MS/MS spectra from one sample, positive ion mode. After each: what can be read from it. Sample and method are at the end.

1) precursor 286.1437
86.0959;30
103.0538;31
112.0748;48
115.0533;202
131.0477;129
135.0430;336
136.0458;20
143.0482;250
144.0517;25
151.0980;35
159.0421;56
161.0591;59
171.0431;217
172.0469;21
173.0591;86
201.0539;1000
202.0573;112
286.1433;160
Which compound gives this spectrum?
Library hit: Piperine; C17H19NO3; [M+H]+; O=C(C=CC=Cc1ccc2c(c1)OCO2)N1CCCCC1. A positional isomer or stereoisomer could give the same spectrum. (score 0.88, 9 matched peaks). RT = 4.7 min.
Peak assignments: 286.1433 = precursor; 201.0539 = C12H9O3+ from *C(=O)C=CC=Cc1ccc2c(c1)OCO2; 173.0591 = C11H9O2+ from *C=CC=Cc1ccc2c(c1)OCO2; 171.0431 = C11H7O2+; 159.0421 = C10H7O2+; 143.0482 = C10H7O+; 135.0430 = C8H7O2+; 115.0533 = C9H7+; 112.0748 = C6H10NO+ from *C(=O)N1CCCCC1

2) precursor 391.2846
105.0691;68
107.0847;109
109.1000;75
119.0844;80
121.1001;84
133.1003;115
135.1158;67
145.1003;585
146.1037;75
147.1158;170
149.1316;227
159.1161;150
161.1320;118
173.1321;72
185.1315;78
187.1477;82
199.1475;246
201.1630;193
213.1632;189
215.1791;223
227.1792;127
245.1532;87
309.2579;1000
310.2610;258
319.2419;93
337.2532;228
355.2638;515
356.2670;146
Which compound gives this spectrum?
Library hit: 12-Ketolithocholic acid; C24H38O4; [M+H]+; CC(CCC(=O)O)C1CCC2C3CCC4CC(O)CCC4(C)C3CC(=O)C12C. RT = 4.8 min.
Peak assignments: 319.2419 = C24H31+ (H8O4 lost); 245.1532 = C16H21O2+; 227.1792 = C17H23+; 215.1791 = C16H23+; 213.1632 = C16H21+; 201.1630 = C15H21+; 199.1475 = C15H19+; 187.1477 = C14H19+; 185.1315 = C14H17+; 173.1321 = C13H17+; 161.1320 = C12H17+; 159.1161 = C12H15+; 149.1316 = C11H17+; 147.1158 = C11H15+; 145.1003 = C11H13+; 135.1158 = C10H15+; 133.1003 = C10H13+; 121.1001 = C9H13+; 119.0844 = C9H11+; 109.1000 = C8H13+; 107.0847 = C8H11+; 105.0691 = C8H9+

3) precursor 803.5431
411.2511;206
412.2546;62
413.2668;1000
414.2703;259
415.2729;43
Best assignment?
The ion is C48H76NaO8+. RT = 4.9 min.
Peak assignments: 413.2668 = C26H37O4+; 411.2511 = C26H35O4+

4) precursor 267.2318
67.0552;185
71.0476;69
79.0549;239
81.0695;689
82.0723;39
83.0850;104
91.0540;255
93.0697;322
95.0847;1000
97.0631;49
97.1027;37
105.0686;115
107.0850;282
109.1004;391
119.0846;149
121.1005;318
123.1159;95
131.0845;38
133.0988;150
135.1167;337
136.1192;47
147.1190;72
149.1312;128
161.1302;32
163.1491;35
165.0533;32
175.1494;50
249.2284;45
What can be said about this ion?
The ion is C17H31O2+. RT = 5.0 min.
Peak assignments: 149.1312 = C11H17+; 135.1167 = C10H15+; 123.1159 = C9H15+; 121.1005 = C9H13+; 119.0846 = C9H11+; 109.1004 = C8H13+; 107.0850 = C8H11+; 105.0686 = C8H9+; 97.0631 = C6H9O+; 95.0847 = C7H11+; 93.0697 = C7H9+; 91.0540 = C7H7+; 83.0850 = C6H11+; 81.0695 = C6H9+; 71.0476 = C4H7O+

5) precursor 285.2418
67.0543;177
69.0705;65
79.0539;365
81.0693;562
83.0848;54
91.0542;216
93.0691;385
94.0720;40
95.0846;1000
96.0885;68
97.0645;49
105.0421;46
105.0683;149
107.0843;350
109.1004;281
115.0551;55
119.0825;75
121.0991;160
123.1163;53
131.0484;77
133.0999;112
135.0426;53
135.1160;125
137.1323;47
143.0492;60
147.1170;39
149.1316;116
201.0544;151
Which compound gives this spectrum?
The ion is C17H33O3+. RT = 5.0 min.
Peak assignments: 149.1316 = C11H17+; 137.1323 = C10H17+; 135.1160 = C10H15+; 133.0999 = C10H13+; 123.1163 = C9H15+; 109.1004 = C8H13+; 107.0843 = C8H11+; 105.0683 = C8H9+; 97.0645 = C6H9O+; 95.0846 = C7H11+; 93.0691 = C7H9+; 91.0542 = C7H7+; 83.0848 = C6H11+; 81.0693 = C6H9+; 79.0539 = C6H7+; 69.0705 = C5H9+; 67.0543 = C5H7+

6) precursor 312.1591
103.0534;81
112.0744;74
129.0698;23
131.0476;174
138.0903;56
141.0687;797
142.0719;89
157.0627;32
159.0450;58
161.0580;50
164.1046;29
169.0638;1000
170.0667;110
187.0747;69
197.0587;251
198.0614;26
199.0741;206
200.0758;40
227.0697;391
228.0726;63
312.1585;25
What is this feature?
The ion is C19H22NO3+. RT = 5.1 min.
Peak assignments: 312.1585 = precursor; 227.0697 = C14H11O3+ (C5H11N lost); 199.0741 = C13H11O2+; 197.0587 = C13H9O2+; 187.0747 = C12H11O2+; 169.0638 = C12H9O+; 161.0580 = C10H9O2+; 141.0687 = C11H9+; 138.0903 = C8H12NO+; 131.0476 = C9H7O+; 112.0744 = C6H10NO+; 103.0534 = C8H7+

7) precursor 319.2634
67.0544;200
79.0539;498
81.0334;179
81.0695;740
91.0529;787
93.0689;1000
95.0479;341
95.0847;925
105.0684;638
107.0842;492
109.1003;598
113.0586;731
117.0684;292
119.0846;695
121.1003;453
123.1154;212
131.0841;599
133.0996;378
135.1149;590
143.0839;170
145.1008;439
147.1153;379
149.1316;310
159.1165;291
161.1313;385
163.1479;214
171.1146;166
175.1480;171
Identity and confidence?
The ion is C21H35O2+. RT = 5.2 min.
Peak assignments: 175.1480 = C13H19+; 171.1146 = C13H15+; 163.1479 = C12H19+; 161.1313 = C12H17+; 159.1165 = C12H15+; 149.1316 = C11H17+; 147.1153 = C11H15+; 145.1008 = C11H13+; 143.0839 = C11H11+; 135.1149 = C10H15+; 133.0996 = C10H13+; 131.0841 = C10H11+; 123.1154 = C9H15+; 121.1003 = C9H13+; 119.0846 = C9H11+; 117.0684 = C9H9+; 113.0586 = C6H9O2+; 109.1003 = C8H13+; 107.0842 = C8H11+; 105.0684 = C8H9+; 95.0847 = C7H11+; 95.0479 = C6H7O+; 93.0689 = C7H9+; 91.0529 = C7H7+; 81.0695 = C6H9+; 81.0334 = C5H5O+; 79.0539 = C6H7+; 67.0544 = C5H7+

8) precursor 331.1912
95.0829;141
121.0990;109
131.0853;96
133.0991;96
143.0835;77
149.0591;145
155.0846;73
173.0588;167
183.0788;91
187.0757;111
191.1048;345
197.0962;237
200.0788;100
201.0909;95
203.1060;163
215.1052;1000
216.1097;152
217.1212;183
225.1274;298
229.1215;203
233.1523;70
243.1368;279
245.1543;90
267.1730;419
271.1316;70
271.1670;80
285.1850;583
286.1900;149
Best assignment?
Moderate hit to carnosol, CC(C)c1cc2c(c(O)c1O)C13CCCC(C)(C)C1CC2OC3=O; C20H26O4 as [M+H]+. The formula is firmer than the structure. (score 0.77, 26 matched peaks). RT = 5.2 min.
Peak assignments: 285.1850 = C19H25O2+ (CH2O2 lost); 271.1670 = C18H23O2+ (C2H4O2 lost); 271.1316 = C17H19O3+ (C3H8O lost); 267.1730 = C19H23O+ (CH2O2 + H2O lost); 243.1368 = C16H19O2+ (C4H8O2 lost); 229.1215 = C15H17O2+; 225.1274 = C16H17O+; 217.1212 = C14H17O2+; 215.1052 = C14H15O2+; 203.1060 = C13H15O2+; 201.0909 = C13H13O2+; 197.0962 = C14H13O+; 191.1048 = C12H15O2+; 183.0788 = C13H11O+; 173.0588 = C11H9O2+; 149.0591 = C9H9O2+

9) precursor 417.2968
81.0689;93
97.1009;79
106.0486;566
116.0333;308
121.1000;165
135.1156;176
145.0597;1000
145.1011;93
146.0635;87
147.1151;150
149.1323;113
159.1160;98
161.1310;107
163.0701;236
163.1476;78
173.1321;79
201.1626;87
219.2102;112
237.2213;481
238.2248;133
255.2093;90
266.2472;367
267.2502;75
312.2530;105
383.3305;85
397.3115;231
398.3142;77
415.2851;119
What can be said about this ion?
C21H41N2O6+; most likely C21H40N2O6 as [M+H]+. No structure assigned. RT = 5.3 min.
Peak assignments: 312.2530 = C18H34NO3+; 266.2472 = C17H32NO+; 255.2093 = C19H27+; 237.2213 = C16H29O+; 219.2102 = C16H27+; 201.1626 = C15H21+; 173.1321 = C13H17+; 163.1476 = C12H19+; 163.0701 = C5H11N2O4+; 161.1310 = C12H17+; 159.1160 = C12H15+; 149.1323 = C11H17+; 147.1151 = C11H15+; 145.1011 = C11H13+; 145.0597 = C5H9N2O3+; 135.1156 = C10H15+; 121.1000 = C9H13+; 116.0333 = C4H6NO3+; 106.0486 = C3H8NO3+; 97.1009 = C7H13+; 81.0689 = C6H9+
Structure candidates for C21H40N2O6 [M+H]+, most likely first: CCCCCCCCCCCCCC(O)CC(=O)NCC(=O)NC(CO)C(=O)O (in silico) (13%); CC(C)CCCCCCCCCCC(O)CC(=O)NCC(=O)NC(CO)C(=O)O (in silico) (7%); not listed (80%)

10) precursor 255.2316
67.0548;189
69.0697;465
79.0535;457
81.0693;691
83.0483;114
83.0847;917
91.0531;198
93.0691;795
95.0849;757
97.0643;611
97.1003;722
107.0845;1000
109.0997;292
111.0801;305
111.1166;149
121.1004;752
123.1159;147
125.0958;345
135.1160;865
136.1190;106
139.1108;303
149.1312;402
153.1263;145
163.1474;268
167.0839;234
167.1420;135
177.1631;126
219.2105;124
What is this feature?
The ion is C16H31O2+. Class: Fatty Acyls. RT = 5.5 min.
Peak assignments: 219.2105 = C16H27+ (2 H2O lost); 177.1631 = C13H21+ (C3H10O2 lost); 167.1420 = C11H19O+ (C5H12O lost); 153.1263 = C10H17O+; 139.1108 = C9H15O+; 135.1160 = C10H15+; 125.0958 = C8H13O+; 123.1159 = C9H15+; 121.1004 = C9H13+; 111.1166 = C8H15+; 111.0801 = C7H11O+; 109.0997 = C8H13+; 107.0845 = C8H11+; 97.1003 = C7H13+; 97.0643 = C6H9O+; 95.0849 = C7H11+; 93.0691 = C7H9+; 91.0531 = C7H7+; 83.0847 = C6H11+; 83.0483 = C5H7O+; 81.0693 = C6H9+; 79.0535 = C6H7+; 69.0697 = C5H9+; 67.0548 = C5H7+

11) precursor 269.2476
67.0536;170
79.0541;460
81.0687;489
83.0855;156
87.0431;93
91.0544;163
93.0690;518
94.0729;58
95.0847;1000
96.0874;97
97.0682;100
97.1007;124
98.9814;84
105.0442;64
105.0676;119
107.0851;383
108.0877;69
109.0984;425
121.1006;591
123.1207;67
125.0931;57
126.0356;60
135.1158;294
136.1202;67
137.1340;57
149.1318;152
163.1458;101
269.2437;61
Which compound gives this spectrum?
The ion is C17H33O2+. RT = 5.5 min.
Peak assignments: 269.2437 = precursor; 135.1158 = C10H15+; 121.1006 = C9H13+; 107.0851 = C8H11+; 97.1007 = C7H13+; 95.0847 = C7H11+; 93.0690 = C7H9+; 91.0544 = C7H7+; 87.0431 = C4H7O2+; 83.0855 = C6H11+; 81.0687 = C6H9+; 79.0541 = C6H7+; 67.0536 = C5H7+

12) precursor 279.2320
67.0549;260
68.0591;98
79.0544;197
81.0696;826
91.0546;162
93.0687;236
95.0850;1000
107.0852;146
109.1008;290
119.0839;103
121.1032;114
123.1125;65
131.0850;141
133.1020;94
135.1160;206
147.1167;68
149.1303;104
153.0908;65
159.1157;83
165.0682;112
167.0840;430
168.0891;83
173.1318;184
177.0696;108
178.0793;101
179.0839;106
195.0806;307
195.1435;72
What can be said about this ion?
The ion is C18H31O2+. RT = 5.6 min.
Peak assignments: 153.0908 = C9H13O2+; 149.1303 = C11H17+; 147.1167 = C11H15+; 135.1160 = C10H15+; 131.0850 = C10H11+; 119.0839 = C9H11+; 109.1008 = C8H13+; 107.0852 = C8H11+; 95.0850 = C7H11+; 93.0687 = C7H9+; 91.0546 = C7H7+; 81.0696 = C6H9+; 79.0544 = C6H7+; 67.0549 = C5H7+

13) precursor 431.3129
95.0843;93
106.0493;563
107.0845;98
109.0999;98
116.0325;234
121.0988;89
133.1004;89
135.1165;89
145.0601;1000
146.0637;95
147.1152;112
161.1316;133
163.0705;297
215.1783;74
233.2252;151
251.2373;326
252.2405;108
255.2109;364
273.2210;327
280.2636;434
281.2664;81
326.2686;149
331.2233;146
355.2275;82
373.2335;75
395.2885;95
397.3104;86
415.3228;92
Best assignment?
C22H43N2O6+; most likely C22H42N2O6 as [M+H]+. No structure assigned. RT = 5.6 min.
Peak assignments: 395.2885 = C22H39N2O4+ (2 H2O lost); 331.2233 = C21H31O3+; 326.2686 = C19H36NO3+; 273.2210 = C19H29O+; 233.2252 = C17H29+; 215.1783 = C16H23+; 163.0705 = C5H11N2O4+; 161.1316 = C12H17+; 147.1152 = C11H15+; 145.0601 = C5H9N2O3+; 135.1165 = C10H15+; 133.1004 = C10H13+; 116.0325 = C4H6NO3+; 109.0999 = C8H13+; 107.0845 = C8H11+; 106.0493 = C3H8NO3+; 95.0843 = C7H11+
Structure candidates for C22H42N2O6 [M+H]+, most likely first: N-3-hydroxy-13-methyl-hexadecanoyl glycyl-serine, CC(C)CCCCCCCCCCCC(O)CC(=O)NCC(=O)NC(CO)C(=O)O (30%); CCCCCCCCCCCCCCC(O)CC(=O)NCC(=O)NC(CO)C(=O)O (in silico) (5%); not listed (65%)

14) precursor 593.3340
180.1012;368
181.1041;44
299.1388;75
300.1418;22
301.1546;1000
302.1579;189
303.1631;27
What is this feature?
The ion is C33H45N4O6+. RT = 5.7 min.
Peak assignments: 180.1012 = C10H14NO2+

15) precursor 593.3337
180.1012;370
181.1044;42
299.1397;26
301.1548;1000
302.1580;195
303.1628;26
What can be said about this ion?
The ion is C33H45N4O6+. RT = 5.7 min.
Peak assignments: 180.1012 = C10H14NO2+

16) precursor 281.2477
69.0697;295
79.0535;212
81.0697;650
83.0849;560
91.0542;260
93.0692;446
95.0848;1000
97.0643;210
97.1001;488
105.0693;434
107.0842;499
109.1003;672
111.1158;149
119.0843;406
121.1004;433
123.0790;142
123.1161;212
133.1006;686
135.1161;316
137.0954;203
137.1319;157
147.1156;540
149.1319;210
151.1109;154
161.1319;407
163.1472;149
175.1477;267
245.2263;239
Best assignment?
The ion is C18H33O2+. RT = 5.7 min.
Peak assignments: 245.2263 = C18H29+ (2 H2O lost); 163.1472 = C12H19+; 151.1109 = C10H15O+; 149.1319 = C11H17+; 147.1156 = C11H15+; 137.1319 = C10H17+; 137.0954 = C9H13O+; 135.1161 = C10H15+; 133.1006 = C10H13+; 123.1161 = C9H15+; 123.0790 = C8H11O+; 121.1004 = C9H13+; 119.0843 = C9H11+; 111.1158 = C8H15+; 109.1003 = C8H13+; 107.0842 = C8H11+; 105.0693 = C8H9+; 97.1001 = C7H13+; 97.0643 = C6H9O+; 95.0848 = C7H11+; 93.0692 = C7H9+; 91.0542 = C7H7+; 83.0849 = C6H11+; 81.0697 = C6H9+; 79.0535 = C6H7+; 69.0697 = C5H9+

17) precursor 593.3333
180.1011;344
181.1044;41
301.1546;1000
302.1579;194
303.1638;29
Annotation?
The ion is C33H45N4O6+. RT = 5.7 min.
Peak assignments: 180.1011 = C10H14NO2+

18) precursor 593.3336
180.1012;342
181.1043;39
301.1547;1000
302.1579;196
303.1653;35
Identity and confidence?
The ion is C33H45N4O6+. Class: Tetrapyrroles and derivatives. RT = 5.7 min.
Peak assignments: 180.1012 = C10H14NO2+

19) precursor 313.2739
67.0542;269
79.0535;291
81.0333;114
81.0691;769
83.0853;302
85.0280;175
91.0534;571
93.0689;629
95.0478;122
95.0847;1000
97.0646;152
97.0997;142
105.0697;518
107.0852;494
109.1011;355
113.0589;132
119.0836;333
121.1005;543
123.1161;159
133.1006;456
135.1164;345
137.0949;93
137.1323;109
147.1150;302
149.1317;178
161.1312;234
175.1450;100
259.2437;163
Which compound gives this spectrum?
C19H37O3+; most likely C19H36O3 as [M+H]+. No structure assigned. RT = 5.8 min.
Peak assignments: 161.1312 = C12H17+; 149.1317 = C11H17+; 147.1150 = C11H15+; 137.1323 = C10H17+; 137.0949 = C9H13O+; 135.1164 = C10H15+; 133.1006 = C10H13+; 123.1161 = C9H15+; 121.1005 = C9H13+; 119.0836 = C9H11+; 113.0589 = C6H9O2+; 109.1011 = C8H13+; 107.0852 = C8H11+; 105.0697 = C8H9+; 97.0997 = C7H13+; 97.0646 = C6H9O+; 95.0847 = C7H11+; 95.0478 = C6H7O+; 93.0689 = C7H9+; 91.0534 = C7H7+; 85.0280 = C4H5O2+; 83.0853 = C6H11+; 81.0691 = C6H9+; 81.0333 = C5H5O+; 79.0535 = C6H7+; 67.0542 = C5H7+

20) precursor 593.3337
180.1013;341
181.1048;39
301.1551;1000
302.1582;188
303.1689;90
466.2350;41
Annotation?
C33H45N4O6+; most likely C33H44N4O6 as [M+H]+. No structure assigned. RT = 5.8 min.
Peak assignments: 466.2350 = C31H32NO3+; 303.1689 = C17H23N2O3+; 180.1013 = C10H14NO2+
Structure candidates for C33H44N4O6 [M+H]+, most likely first: Urobilinogen, CCC1=C(C)C(Cc2[nH]c(Cc3[nH]c(CC4NC(=O)C(C)=C4CC)c(C)c3CCC(=O)O)c(CCC(=O)O)c2C)NC1=O (45%); not listed (55%)

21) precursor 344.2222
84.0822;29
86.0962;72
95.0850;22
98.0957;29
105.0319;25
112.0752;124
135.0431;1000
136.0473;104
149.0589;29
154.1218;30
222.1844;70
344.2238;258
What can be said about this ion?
Neutral formula C21H29NO3 ([M+H]+); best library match Piperolein B, SMILES O=C(CCCCCCC=Cc1ccc2c(c1)OCO2)N1CCCCC1. Stereochemistry is not determined. RT = 5.8 min.
Peak assignments: 222.1844 = C14H24NO+ from *C=CCCCCCCC(=O)N1CCCCC1; 154.1218 = C9H16NO+ from *CCCC(=O)N1CCCCC1; 149.0589 = C9H9O2+ from *C=Cc1ccc2c(c1)OCO2; 135.0431 = C8H7O2+; 112.0752 = C6H10NO+ from *C(=O)N1CCCCC1; 98.0957 = C6H12N+; 95.0850 = C7H11+; 86.0962 = C5H12N+ from *N1CCCCC1

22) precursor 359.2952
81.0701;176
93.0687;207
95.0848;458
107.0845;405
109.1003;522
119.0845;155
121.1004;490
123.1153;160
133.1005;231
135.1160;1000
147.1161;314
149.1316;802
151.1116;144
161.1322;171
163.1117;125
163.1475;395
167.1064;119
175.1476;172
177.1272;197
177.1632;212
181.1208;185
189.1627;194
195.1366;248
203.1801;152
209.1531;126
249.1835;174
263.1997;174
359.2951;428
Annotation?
The ion is C24H39O2+. RT = 5.8 min.
Peak assignments: 359.2951 = precursor; 263.1997 = C17H27O2+ (C7H12 lost); 249.1835 = C16H25O2+; 209.1531 = C13H21O2+; 195.1366 = C12H19O2+; 189.1627 = C14H21+; 181.1208 = C11H17O2+; 177.1632 = C13H21+; 177.1272 = C12H17O+; 175.1476 = C13H19+; 167.1064 = C10H15O2+; 163.1475 = C12H19+; 163.1117 = C11H15O+; 161.1322 = C12H17+; 151.1116 = C10H15O+; 149.1316 = C11H17+; 147.1161 = C11H15+; 135.1160 = C10H15+; 133.1005 = C10H13+; 123.1153 = C9H15+; 121.1004 = C9H13+; 119.0845 = C9H11+; 109.1003 = C8H13+; 107.0845 = C8H11+; 95.0848 = C7H11+; 93.0687 = C7H9+; 81.0701 = C6H9+

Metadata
Sample origin: Homo sapiens
Mass spectrometer: maXis
Preparation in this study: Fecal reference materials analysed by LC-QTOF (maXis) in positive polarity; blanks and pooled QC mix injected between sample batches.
Sample: material: homogenized human fecal material; method: positive polarity, maXis Q-TOF
Project: NIST Human Fecal Material Standards Positive Polarity Q-TOF
Tags: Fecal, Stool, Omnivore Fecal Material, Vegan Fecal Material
